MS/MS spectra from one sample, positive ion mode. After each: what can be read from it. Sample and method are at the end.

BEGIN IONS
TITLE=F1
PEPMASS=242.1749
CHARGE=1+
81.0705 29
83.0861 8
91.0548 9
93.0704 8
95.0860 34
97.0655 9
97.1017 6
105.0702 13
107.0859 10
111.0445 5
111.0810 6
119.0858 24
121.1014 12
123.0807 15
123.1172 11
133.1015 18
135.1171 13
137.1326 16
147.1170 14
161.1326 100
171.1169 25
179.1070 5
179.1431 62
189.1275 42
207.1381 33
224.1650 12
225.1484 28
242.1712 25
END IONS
The ion is C13H24NO3+. It comes off at 6.6 min.
Peaks:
- m/z 225.1484 C13H21O3+ loss of NH3
- m/z 224.1650 C13H22NO2+ loss of H2O
- m/z 207.1381 C13H19O2+ loss of H2O + NH3
- m/z 189.1275 C13H17O+ loss of 2 H2O + NH3
- m/z 179.1431 C12H19O+ loss of CH5NO2
- m/z 179.1070 C11H15O2+ loss of C2H9NO
- m/z 171.1169 C13H15+ loss of H9NO3
- m/z 161.1326 C12H17+ loss of CH7NO3
- m/z 147.1170 C11H15+ loss of C2H9NO3
- m/z 137.1326 C10H17+
- m/z 135.1171 C10H15+
- m/z 133.1015 C10H13+
- m/z 123.1172 C9H15+
- m/z 123.0807 C8H11O+
- m/z 121.1014 C9H13+
- m/z 119.0858 C9H11+
- m/z 111.0810 C7H11O+
- m/z 111.0445 C6H7O2+
- m/z 107.0859 C8H11+
- m/z 105.0702 C8H9+
- m/z 97.1017 C7H13+
- m/z 97.0655 C6H9O+
- m/z 95.0860 C7H11+
- m/z 93.0704 C7H9+
- m/z 91.0548 C7H7+
- m/z 83.0861 C6H11+
- m/z 81.0705 C6H9+

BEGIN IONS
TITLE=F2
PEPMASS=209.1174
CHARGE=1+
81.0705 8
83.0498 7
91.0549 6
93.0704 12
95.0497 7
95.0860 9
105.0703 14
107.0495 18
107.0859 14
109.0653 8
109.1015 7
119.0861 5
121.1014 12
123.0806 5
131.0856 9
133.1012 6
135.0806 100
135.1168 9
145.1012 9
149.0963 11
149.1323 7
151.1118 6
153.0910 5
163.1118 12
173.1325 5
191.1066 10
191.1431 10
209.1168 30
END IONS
The ion is C12H17O3+. It comes off at 6.8 min.
Peaks:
- m/z 209.1168 C12H17O3+ (precursor)
- m/z 191.1066 C12H15O2+ loss of H2O
- m/z 163.1118 C11H15O+ loss of CH2O2
- m/z 153.0910 C9H13O2+ loss of C3H4O
- m/z 151.1118 C10H15O+ loss of C2H2O2
- m/z 149.0963 C10H13O+ loss of C2H4O2
- m/z 145.1012 C11H13+ loss of CH2O2 + H2O
- m/z 135.1168 C10H15+ loss of C2H2O3
- m/z 135.0806 C9H11O+ loss of C3H6O2
- m/z 133.1012 C10H13+ loss of C2H4O3
- m/z 131.0856 C10H11+ loss of C2H6O3
- m/z 123.0806 C8H11O+ loss of C4H6O2
- m/z 121.1014 C9H13+ loss of C3H4O3
- m/z 119.0861 C9H11+ loss of C3H6O3
- m/z 109.1015 C8H13+
- m/z 109.0653 C7H9O+
- m/z 107.0859 C8H11+
- m/z 107.0495 C7H7O+
- m/z 105.0703 C8H9+
- m/z 95.0860 C7H11+
- m/z 95.0497 C6H7O+
- m/z 93.0704 C7H9+
- m/z 91.0549 C7H7+
- m/z 83.0498 C5H7O+
- m/z 81.0705 C6H9+

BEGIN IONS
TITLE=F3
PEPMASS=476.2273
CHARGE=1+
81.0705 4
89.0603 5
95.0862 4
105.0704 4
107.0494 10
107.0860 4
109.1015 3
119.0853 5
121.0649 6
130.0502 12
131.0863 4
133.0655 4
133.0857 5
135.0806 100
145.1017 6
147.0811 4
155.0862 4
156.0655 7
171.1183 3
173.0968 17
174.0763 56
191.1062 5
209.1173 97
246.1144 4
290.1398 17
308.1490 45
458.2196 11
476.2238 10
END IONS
Tentative composition C25H34NO8+. It comes off at 6.9 min.
Peaks:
- m/z 476.2238 C25H34NO8+ (precursor)
- m/z 458.2196 C25H32NO7+ loss of H2O
- m/z 290.1398 C16H20NO4+
- m/z 209.1173 C12H17O3+
- m/z 174.0763 C7H12NO4+
- m/z 173.0968 C12H13O+
- m/z 156.0655 C7H10NO3+
- m/z 155.0862 C12H11+
- m/z 147.0811 C10H11O+
- m/z 145.1017 C11H13+
- m/z 135.0806 C9H11O+
- m/z 133.0857 C6H13O3+
- m/z 130.0502 C5H8NO3+
- m/z 121.0649 C8H9O+
- m/z 119.0853 C9H11+
- m/z 107.0494 C7H7O+
- m/z 105.0704 C8H9+
- m/z 95.0862 C7H11+
- m/z 89.0603 C4H9O2+
- m/z 81.0705 C6H9+

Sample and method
Source given for the study: environmental samples
Mass spectrometer: Q Exactive
Study design: Coastal seawater dissolved organic matter extracted by solid phase (PPL) from Hawaii sites was profiled by non-targeted LC-MS/MS. Samples come from two surveys (SMART and MBHUI) with blanks and QC runs.
Preparation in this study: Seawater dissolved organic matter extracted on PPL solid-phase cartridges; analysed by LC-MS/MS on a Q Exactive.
Extract: PPL solid phase extraction
Material: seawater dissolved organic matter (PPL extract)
Setting: coastal survey (MBHUI)
Title: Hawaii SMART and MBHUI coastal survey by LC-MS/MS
Keywords: DOM, Hawaii, Non-targeted LC-MS/MS
Accession: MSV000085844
